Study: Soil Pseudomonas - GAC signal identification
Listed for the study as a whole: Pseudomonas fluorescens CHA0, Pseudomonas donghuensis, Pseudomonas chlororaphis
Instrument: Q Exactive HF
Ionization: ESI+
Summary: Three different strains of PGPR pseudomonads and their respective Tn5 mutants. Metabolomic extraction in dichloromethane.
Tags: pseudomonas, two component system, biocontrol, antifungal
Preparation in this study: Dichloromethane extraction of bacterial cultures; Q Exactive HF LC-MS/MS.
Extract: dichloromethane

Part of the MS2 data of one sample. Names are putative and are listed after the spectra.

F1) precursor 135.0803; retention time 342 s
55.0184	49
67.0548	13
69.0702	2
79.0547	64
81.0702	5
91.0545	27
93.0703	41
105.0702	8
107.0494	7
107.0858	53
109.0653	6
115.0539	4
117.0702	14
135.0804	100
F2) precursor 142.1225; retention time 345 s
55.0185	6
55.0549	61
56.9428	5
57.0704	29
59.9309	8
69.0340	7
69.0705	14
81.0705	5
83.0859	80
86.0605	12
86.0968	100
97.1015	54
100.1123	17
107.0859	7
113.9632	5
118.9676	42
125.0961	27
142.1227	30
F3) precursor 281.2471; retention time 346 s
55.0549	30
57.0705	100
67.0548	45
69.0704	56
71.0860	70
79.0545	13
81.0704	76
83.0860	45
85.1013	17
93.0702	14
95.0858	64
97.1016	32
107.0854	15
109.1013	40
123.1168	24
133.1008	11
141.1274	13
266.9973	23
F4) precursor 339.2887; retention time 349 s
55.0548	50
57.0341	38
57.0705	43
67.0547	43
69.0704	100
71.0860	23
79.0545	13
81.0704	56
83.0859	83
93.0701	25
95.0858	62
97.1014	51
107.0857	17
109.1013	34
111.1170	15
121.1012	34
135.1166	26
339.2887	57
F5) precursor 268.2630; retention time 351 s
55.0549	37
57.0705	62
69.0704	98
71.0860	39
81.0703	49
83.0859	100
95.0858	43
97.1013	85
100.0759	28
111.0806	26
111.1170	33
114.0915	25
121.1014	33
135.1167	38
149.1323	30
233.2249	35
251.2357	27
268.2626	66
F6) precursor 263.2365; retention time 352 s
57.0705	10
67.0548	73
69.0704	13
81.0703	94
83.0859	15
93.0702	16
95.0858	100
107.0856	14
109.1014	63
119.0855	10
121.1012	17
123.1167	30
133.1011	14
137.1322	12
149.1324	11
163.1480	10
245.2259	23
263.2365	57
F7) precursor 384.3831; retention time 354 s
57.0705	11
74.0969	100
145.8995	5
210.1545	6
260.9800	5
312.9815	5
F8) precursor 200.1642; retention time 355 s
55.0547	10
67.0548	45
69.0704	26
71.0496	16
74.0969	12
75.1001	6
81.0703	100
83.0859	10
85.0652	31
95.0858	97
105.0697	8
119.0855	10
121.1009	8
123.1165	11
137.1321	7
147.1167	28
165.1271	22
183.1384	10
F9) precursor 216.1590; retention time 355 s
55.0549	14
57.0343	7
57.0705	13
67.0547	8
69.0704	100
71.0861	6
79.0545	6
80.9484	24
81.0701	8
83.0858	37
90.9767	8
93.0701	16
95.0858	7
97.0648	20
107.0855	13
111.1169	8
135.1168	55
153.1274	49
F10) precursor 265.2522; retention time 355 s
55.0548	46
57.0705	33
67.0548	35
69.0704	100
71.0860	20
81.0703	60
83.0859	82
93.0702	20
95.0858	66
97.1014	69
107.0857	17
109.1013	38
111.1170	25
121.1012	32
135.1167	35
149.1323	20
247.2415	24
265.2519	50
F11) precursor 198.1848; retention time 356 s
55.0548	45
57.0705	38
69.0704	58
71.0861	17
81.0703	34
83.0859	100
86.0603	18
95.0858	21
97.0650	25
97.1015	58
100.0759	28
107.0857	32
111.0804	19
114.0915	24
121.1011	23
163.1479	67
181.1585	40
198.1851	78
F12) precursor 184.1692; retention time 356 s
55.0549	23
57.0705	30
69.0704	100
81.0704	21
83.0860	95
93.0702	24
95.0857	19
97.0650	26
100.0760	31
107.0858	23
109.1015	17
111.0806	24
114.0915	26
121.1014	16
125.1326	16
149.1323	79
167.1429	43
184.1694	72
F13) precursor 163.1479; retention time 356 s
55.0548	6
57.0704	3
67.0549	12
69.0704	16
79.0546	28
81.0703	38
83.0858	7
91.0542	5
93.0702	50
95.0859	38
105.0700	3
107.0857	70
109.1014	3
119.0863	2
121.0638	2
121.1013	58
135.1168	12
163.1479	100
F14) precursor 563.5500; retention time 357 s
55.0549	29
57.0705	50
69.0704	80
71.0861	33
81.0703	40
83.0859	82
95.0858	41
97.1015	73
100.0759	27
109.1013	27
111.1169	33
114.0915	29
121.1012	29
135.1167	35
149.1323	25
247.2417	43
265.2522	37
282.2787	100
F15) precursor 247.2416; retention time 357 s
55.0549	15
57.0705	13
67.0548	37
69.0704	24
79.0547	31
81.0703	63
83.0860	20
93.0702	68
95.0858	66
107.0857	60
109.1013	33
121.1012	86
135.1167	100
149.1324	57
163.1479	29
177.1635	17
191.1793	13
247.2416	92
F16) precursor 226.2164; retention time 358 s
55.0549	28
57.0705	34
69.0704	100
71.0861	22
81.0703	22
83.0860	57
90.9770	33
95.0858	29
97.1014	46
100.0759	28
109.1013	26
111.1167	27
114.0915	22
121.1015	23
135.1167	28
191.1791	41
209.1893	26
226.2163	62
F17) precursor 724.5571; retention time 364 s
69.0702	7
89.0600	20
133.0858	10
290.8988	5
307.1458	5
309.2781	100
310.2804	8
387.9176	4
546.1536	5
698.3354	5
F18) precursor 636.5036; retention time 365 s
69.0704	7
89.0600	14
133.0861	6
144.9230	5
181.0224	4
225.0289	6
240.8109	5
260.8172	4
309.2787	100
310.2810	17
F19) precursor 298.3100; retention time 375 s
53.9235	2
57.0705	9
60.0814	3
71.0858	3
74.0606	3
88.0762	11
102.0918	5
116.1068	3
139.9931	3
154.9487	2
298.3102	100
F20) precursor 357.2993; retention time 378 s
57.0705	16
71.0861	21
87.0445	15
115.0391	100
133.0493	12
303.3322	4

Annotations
F1 (135.0803): The ion is C9H11O+.
Fragment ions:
m/z 55.0184 C3H3O+ (C6H8 lost)
m/z 67.0548 C5H7+ (C4H4O lost)
m/z 79.0547 C6H7+ (C3H4O lost)
m/z 81.0702 C6H9+ (C3H2O lost)
m/z 91.0545 C7H7+ (C2H4O lost)
m/z 93.0703 C7H9+ (C2H2O lost)
m/z 105.0702 C8H9+ (CH2O lost)
m/z 107.0494 C7H7O+ (C2H4 lost)
m/z 107.0858 C8H11+ (CO lost)
m/z 109.0653 C7H9O+ (C2H2 lost)
m/z 117.0702 C9H9+ (H2O lost)
m/z 135.0804 C9H11O+ (precursor)
F2 (142.1225): The ion is C8H16NO+.
Fragment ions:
m/z 55.0185 C3H3O+ (C5H13N lost)
m/z 55.0549 C4H7+ (C4H9NO lost)
m/z 57.0704 C4H9+ (C4H7NO lost)
m/z 69.0340 C4H5O+ (C4H11N lost)
m/z 69.0705 C5H9+ (C3H7NO lost)
m/z 81.0705 C6H9+ (C2H7NO lost)
m/z 83.0859 C6H11+ (C2H5NO lost)
m/z 86.0605 C4H8NO+ (C4H8 lost)
m/z 86.0968 C5H12N+ (C3H4O lost)
m/z 97.1015 C7H13+ (CH3NO lost)
m/z 100.1123 C6H14N+ (C2H2O lost)
m/z 107.0859 C8H11+ (H2O + NH3 lost)
m/z 125.0961 C8H13O+ (NH3 lost)
m/z 142.1227 C8H16NO+ (precursor)
F3 (281.2471): The ion is C18H33O2+. Likely class: Fatty Acyls.
Fragment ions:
m/z 55.0549 C4H7+
m/z 57.0705 C4H9+
m/z 67.0548 C5H7+
m/z 69.0704 C5H9+
m/z 71.0860 C5H11+
m/z 79.0545 C6H7+
m/z 81.0704 C6H9+
m/z 83.0860 C6H11+ (C12H22O2 lost)
m/z 85.1013 C6H13+ (C12H20O2 lost)
m/z 93.0702 C7H9+ (C11H24O2 lost)
m/z 95.0858 C7H11+ (C11H22O2 lost)
m/z 97.1016 C7H13+ (C11H20O2 lost)
m/z 107.0854 C8H11+ (C10H22O2 lost)
m/z 109.1013 C8H13+ (C10H20O2 lost)
m/z 123.1168 C9H15+ (C9H18O2 lost)
m/z 133.1008 C10H13+ (C8H20O2 lost)
m/z 141.1274 C9H17O+ (C9H16O lost)
Candidates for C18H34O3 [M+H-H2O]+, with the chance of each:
10-Oxooctadecanoic acid, CCCCCCCCC(=O)CCCCCCCCC(=O)O 0.30
FA 18:1+1O, CCCCCCCCC1OC1CCCCCCCC(=O)O 0.03
none of these 0.67
F4 (339.2887): The ion is C21H39O3+. Likely class: Glycerolipids. Confidence 1.00.
Fragment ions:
m/z 55.0548 C4H7+
m/z 57.0341 C3H5O+
m/z 57.0705 C4H9+
m/z 67.0547 C5H7+
m/z 69.0704 C5H9+
m/z 71.0860 C5H11+
m/z 79.0545 C6H7+
m/z 81.0704 C6H9+
m/z 83.0859 C6H11+
m/z 93.0701 C7H9+
m/z 95.0858 C7H11+
m/z 97.1014 C7H13+
m/z 107.0857 C8H11+
m/z 109.1013 C8H13+
m/z 111.1170 C8H15+
m/z 121.1012 C9H13+
m/z 135.1166 C10H15+
m/z 339.2887 C21H39O3+ (precursor)
F5 (268.2630): The ion is C17H34NO+. Likely class: Fatty Acyls. Confidence 1.00.
Fragment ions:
m/z 55.0549 C4H7+
m/z 57.0705 C4H9+
m/z 69.0704 C5H9+ (C12H25NO lost)
m/z 71.0860 C5H11+ (C12H23NO lost)
m/z 81.0703 C6H9+ (C11H25NO lost)
m/z 83.0859 C6H11+ (C11H23NO lost)
m/z 95.0858 C7H11+ (C10H23NO lost)
m/z 97.1013 C7H13+ (C10H21NO lost)
m/z 100.0759 C5H10NO+ (C12H24 lost)
m/z 111.0806 C7H11O+ (C10H23N lost)
m/z 111.1170 C8H15+ (C9H19NO lost)
m/z 114.0915 C6H12NO+ (C11H22 lost)
m/z 121.1014 C9H13+ (C8H21NO lost)
m/z 135.1167 C10H15+ (C7H19NO lost)
m/z 268.2626 C17H34NO+ (precursor)
F6 (263.2365): The ion is C18H31O+. Likely class: Fatty Acyls.
Fragment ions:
m/z 57.0705 C4H9+
m/z 67.0548 C5H7+ (C13H24O lost)
m/z 69.0704 C5H9+ (C13H22O lost)
m/z 81.0703 C6H9+ (C12H22O lost)
m/z 83.0859 C6H11+ (C12H20O lost)
m/z 93.0702 C7H9+ (C11H22O lost)
m/z 95.0858 C7H11+ (C11H20O lost)
m/z 107.0856 C8H11+ (C10H20O lost)
m/z 109.1014 C8H13+ (C10H18O lost)
m/z 119.0855 C9H11+ (C9H20O lost)
m/z 121.1012 C9H13+ (C9H18O lost)
m/z 123.1167 C9H15+ (C9H16O lost)
m/z 133.1011 C10H13+ (C8H18O lost)
m/z 137.1322 C10H17+ (C8H14O lost)
m/z 149.1324 C11H17+ (C7H14O lost)
m/z 163.1480 C12H19+ (C6H12O lost)
m/z 245.2259 C18H29+ (H2O lost)
m/z 263.2365 C18H31O+ (precursor)
F7 (384.3831): The ion is C24H50NO2+.
Fragment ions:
m/z 57.0705 C4H9+
m/z 74.0969 C4H12N+
F8 (200.1642): The ion is C11H22NO2+. Confidence 0.99.
Fragment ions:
m/z 55.0547 C4H7+ (C7H15NO2 lost)
m/z 67.0548 C5H7+ (C6H15NO2 lost)
m/z 69.0704 C5H9+ (C6H13NO2 lost)
m/z 71.0496 C4H7O+ (C7H15NO lost)
m/z 74.0969 C4H12N+ (C7H10O2 lost)
m/z 81.0703 C6H9+ (C5H13NO2 lost)
m/z 83.0859 C6H11+ (C5H11NO2 lost)
m/z 85.0652 C5H9O+ (C6H13NO lost)
m/z 95.0858 C7H11+ (C4H11NO2 lost)
m/z 105.0697 C8H9+ (C3H13NO2 lost)
m/z 119.0855 C9H11+ (C2H11NO2 lost)
m/z 121.1009 C9H13+ (C2H9NO2 lost)
m/z 123.1165 C9H15+ (C2H7NO2 lost)
m/z 137.1321 C10H17+ (CH5NO2 lost)
m/z 147.1167 C11H15+ (2 H2O + NH3 lost)
m/z 165.1271 C11H17O+ (H2O + NH3 lost)
m/z 183.1384 C11H19O2+ (NH3 lost)
F9 (216.1590): The ion is C11H22NO3+.
Fragment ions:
m/z 55.0549 C4H7+ (C7H15NO3 lost)
m/z 57.0343 C3H5O+ (C8H17NO2 lost)
m/z 57.0705 C4H9+ (C7H13NO3 lost)
m/z 67.0547 C5H7+ (C6H15NO3 lost)
m/z 69.0704 C5H9+ (C6H13NO3 lost)
m/z 71.0861 C5H11+ (C6H11NO3 lost)
m/z 79.0545 C6H7+ (C5H15NO3 lost)
m/z 81.0701 C6H9+ (C5H13NO3 lost)
m/z 83.0858 C6H11+ (C5H11NO3 lost)
m/z 93.0701 C7H9+ (C4H13NO3 lost)
m/z 95.0858 C7H11+ (C4H11NO3 lost)
m/z 97.0648 C6H9O+ (C5H13NO2 lost)
m/z 107.0855 C8H11+ (C3H11NO3 lost)
m/z 111.1169 C8H15+ (C3H7NO3 lost)
m/z 135.1168 C10H15+ (CH7NO3 lost)
m/z 153.1274 C10H17O+ (CH5NO2 lost)
F10 (265.2522): Ion C18H33O+, likely [M+H-H2O]+ of C18H34O2; structure open. Likely class: Fatty Acyls. Confidence 0.93.
Fragment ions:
m/z 55.0548 C4H7+
m/z 57.0705 C4H9+
m/z 67.0548 C5H7+ (C13H26O lost)
m/z 69.0704 C5H9+ (C13H24O lost)
m/z 71.0860 C5H11+ (C13H22O lost)
m/z 81.0703 C6H9+ (C12H24O lost)
m/z 83.0859 C6H11+ (C12H22O lost)
m/z 93.0702 C7H9+ (C11H24O lost)
m/z 95.0858 C7H11+ (C11H22O lost)
m/z 97.1014 C7H13+ (C11H20O lost)
m/z 107.0857 C8H11+ (C10H22O lost)
m/z 109.1013 C8H13+ (C10H20O lost)
m/z 111.1170 C8H15+ (C10H18O lost)
m/z 121.1012 C9H13+ (C9H20O lost)
m/z 135.1167 C10H15+ (C8H18O lost)
m/z 149.1323 C11H17+ (C7H16O lost)
m/z 247.2415 C18H31+ (H2O lost)
m/z 265.2519 C18H33O+ (precursor)
F11 (198.1848): The ion is C12H24NO+. Likely class: Fatty Acyls. Confidence 1.00.
Fragment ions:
m/z 55.0548 C4H7+ (C8H17NO lost)
m/z 57.0705 C4H9+ (C8H15NO lost)
m/z 69.0704 C5H9+ (C7H15NO lost)
m/z 71.0861 C5H11+ (C7H13NO lost)
m/z 81.0703 C6H9+ (C6H15NO lost)
m/z 83.0859 C6H11+ (C6H13NO lost)
m/z 86.0603 C4H8NO+ (C8H16 lost)
m/z 95.0858 C7H11+ (C5H13NO lost)
m/z 97.0650 C6H9O+ (C6H15N lost)
m/z 97.1015 C7H13+ (C5H11NO lost)
m/z 100.0759 C5H10NO+ (C7H14 lost)
m/z 107.0857 C8H11+ (C4H13NO lost)
m/z 111.0804 C7H11O+ (C5H13N lost)
m/z 114.0915 C6H12NO+ (C6H12 lost)
m/z 121.1011 C9H13+ (C3H11NO lost)
m/z 163.1479 C12H19+ (H2O + NH3 lost)
m/z 181.1585 C12H21O+ (NH3 lost)
m/z 198.1851 C12H24NO+ (precursor)
Candidates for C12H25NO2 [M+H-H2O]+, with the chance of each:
3-hydroxydodecanamide, CCCCCCCCCC(O)CC(N)=O 0.07
CCCCCCC(O)CCCCC(N)=O (in silico) 0.03
none of these 0.90
F12 (184.1692): The ion is C11H22NO+. Confidence 0.99.
Fragment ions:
m/z 55.0549 C4H7+ (C7H15NO lost)
m/z 57.0705 C4H9+ (C7H13NO lost)
m/z 69.0704 C5H9+ (C6H13NO lost)
m/z 81.0704 C6H9+ (C5H13NO lost)
m/z 83.0860 C6H11+ (C5H11NO lost)
m/z 93.0702 C7H9+ (C4H13NO lost)
m/z 95.0857 C7H11+ (C4H11NO lost)
m/z 97.0650 C6H9O+ (C5H13N lost)
m/z 100.0760 C5H10NO+ (C6H12 lost)
m/z 107.0858 C8H11+ (C3H11NO lost)
m/z 109.1015 C8H13+ (C3H9NO lost)
m/z 111.0806 C7H11O+ (C4H11N lost)
m/z 114.0915 C6H12NO+ (C5H10 lost)
m/z 121.1014 C9H13+ (C2H9NO lost)
m/z 125.1326 C9H17+ (C2H5NO lost)
m/z 149.1323 C11H17+ (H2O + NH3 lost)
m/z 167.1429 C11H19O+ (NH3 lost)
m/z 184.1694 C11H22NO+ (precursor)
Candidates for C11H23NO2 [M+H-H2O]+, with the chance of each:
3-hydroxyundecanamide, CCCCCCCCC(O)CC(N)=O 0.23
none of these 0.77
F13 (163.1479): The ion is C12H19+. Confidence 0.99.
Fragment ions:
m/z 55.0548 C4H7+ (C8H12 lost)
m/z 57.0704 C4H9+ (C8H10 lost)
m/z 67.0549 C5H7+ (C7H12 lost)
m/z 69.0704 C5H9+ (C7H10 lost)
m/z 79.0546 C6H7+ (C6H12 lost)
m/z 81.0703 C6H9+ (C6H10 lost)
m/z 83.0858 C6H11+ (C6H8 lost)
m/z 91.0542 C7H7+ (C5H12 lost)
m/z 93.0702 C7H9+ (C5H10 lost)
m/z 95.0859 C7H11+ (C5H8 lost)
m/z 107.0857 C8H11+ (C4H8 lost)
m/z 121.1013 C9H13+ (C3H6 lost)
m/z 135.1168 C10H15+ (C2H4 lost)
m/z 163.1479 C12H19+ (precursor)
F14 (563.5500): The ion is C36H71N2O2+. Likely class: Fatty Acyls. Confidence 1.00.
Fragment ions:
m/z 55.0549 C4H7+
m/z 57.0705 C4H9+
m/z 69.0704 C5H9+
m/z 71.0861 C5H11+
m/z 81.0703 C6H9+
m/z 83.0859 C6H11+
m/z 95.0858 C7H11+
m/z 97.1015 C7H13+
m/z 100.0759 C5H10NO+
m/z 109.1013 C8H13+
m/z 111.1169 C8H15+
m/z 114.0915 C6H12NO+
m/z 121.1012 C9H13+
m/z 135.1167 C10H15+
m/z 149.1323 C11H17+
m/z 247.2417 C18H31+
m/z 265.2522 C18H33O+
m/z 282.2787 C18H36NO+
F15 (247.2416): The ion is C18H31+.
Fragment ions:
m/z 55.0549 C4H7+ (C14H24 lost)
m/z 57.0705 C4H9+ (C14H22 lost)
m/z 67.0548 C5H7+ (C13H24 lost)
m/z 69.0704 C5H9+ (C13H22 lost)
m/z 79.0547 C6H7+ (C12H24 lost)
m/z 81.0703 C6H9+ (C12H22 lost)
m/z 83.0860 C6H11+ (C12H20 lost)
m/z 93.0702 C7H9+ (C11H22 lost)
m/z 95.0858 C7H11+ (C11H20 lost)
m/z 107.0857 C8H11+ (C10H20 lost)
m/z 109.1013 C8H13+ (C10H18 lost)
m/z 121.1012 C9H13+ (C9H18 lost)
m/z 135.1167 C10H15+ (C8H16 lost)
m/z 149.1324 C11H17+ (C7H14 lost)
m/z 163.1479 C12H19+ (C6H12 lost)
m/z 177.1635 C13H21+ (C5H10 lost)
m/z 191.1793 C14H23+ (C4H8 lost)
m/z 247.2416 C18H31+ (precursor)
F16 (226.2164): The ion is C14H28NO+. Likely class: Fatty Acyls.
Fragment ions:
m/z 55.0549 C4H7+ (C10H21NO lost)
m/z 57.0705 C4H9+ (C10H19NO lost)
m/z 69.0704 C5H9+ (C9H19NO lost)
m/z 71.0861 C5H11+ (C9H17NO lost)
m/z 81.0703 C6H9+ (C8H19NO lost)
m/z 83.0860 C6H11+ (C8H17NO lost)
m/z 95.0858 C7H11+ (C7H17NO lost)
m/z 97.1014 C7H13+ (C7H15NO lost)
m/z 100.0759 C5H10NO+ (C9H18 lost)
m/z 109.1013 C8H13+ (C6H15NO lost)
m/z 111.1167 C8H15+ (C6H13NO lost)
m/z 114.0915 C6H12NO+ (C8H16 lost)
m/z 121.1015 C9H13+ (C5H15NO lost)
m/z 191.1791 C14H23+ (H2O + NH3 lost)
m/z 209.1893 C14H25O+ (NH3 lost)
m/z 226.2163 C14H28NO+ (precursor)
F17 (724.5571): Ion C38H78NO11+, likely [M+NH4]+ of C38H74O11; structure open.
Fragment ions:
m/z 69.0702 C5H9+
m/z 309.2781 C20H37O2+
Candidates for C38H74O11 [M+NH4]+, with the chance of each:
CCCCCCCCC=CCCCCCCCC(=O)OCCOCCOCCOCCOCCOCCOCCOCCOCCOCC (in silico) 0.18
none of these 0.82
F18 (636.5036): Ion C34H70NO9+, likely [M+NH4]+ of C34H66O9; structure open. Confidence 0.94.
Fragment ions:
m/z 69.0704 C5H9+
m/z 309.2787 C20H37O2+
Candidates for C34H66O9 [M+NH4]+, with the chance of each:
CCCCCCCCC=CCCCCCCCC(=O)OCCOCCOCCOCCOCCOCCOCCOCC (in silico) 0.20
none of these 0.80
F19 (298.3100): Ion C19H40NO+, likely [M+H]+ of C19H39NO; structure open. Likely class: Fatty Acyls. Confidence 0.93.
Fragment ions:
m/z 57.0705 C4H9+
m/z 60.0814 C3H10N+
m/z 71.0858 C5H11+
m/z 74.0606 C3H8NO+
m/z 88.0762 C4H10NO+
m/z 102.0918 C5H12NO+ (C14H28 lost)
m/z 116.1068 C6H14NO+ (C13H26 lost)
m/z 298.3102 C19H40NO+ (precursor)
Candidates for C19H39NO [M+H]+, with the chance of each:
Hexadecanoic acid propylamide, CCCCCCCCCCCCCCCC(=O)NCCC 0.34
N-heptyldodecanamide, CCCCCCCCCCCC(=O)NCCCCCCC 0.03
none of these 0.63
F20 (357.2993): Ion C21H41O4+, likely [M+H]+ of C21H40O4; structure open. Likely class: Fatty Acyls. Confidence 0.99.
Fragment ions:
m/z 57.0705 C4H9+
m/z 71.0861 C5H11+
m/z 87.0445 C4H7O2+
m/z 115.0391 C5H7O3+
m/z 133.0493 C5H9O4+
Candidates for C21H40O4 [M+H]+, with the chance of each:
bis(2-ethylhexyl) pentanedioate, CCCCC(CC)COC(=O)CCCC(=O)OCC(CC)CCCC 0.14
bis(2-ethylhexyl) 2-methylbutanedioate, CCCCC(CC)COC(=O)CC(C)C(=O)OCC(CC)CCCC 0.03
none of these 0.83
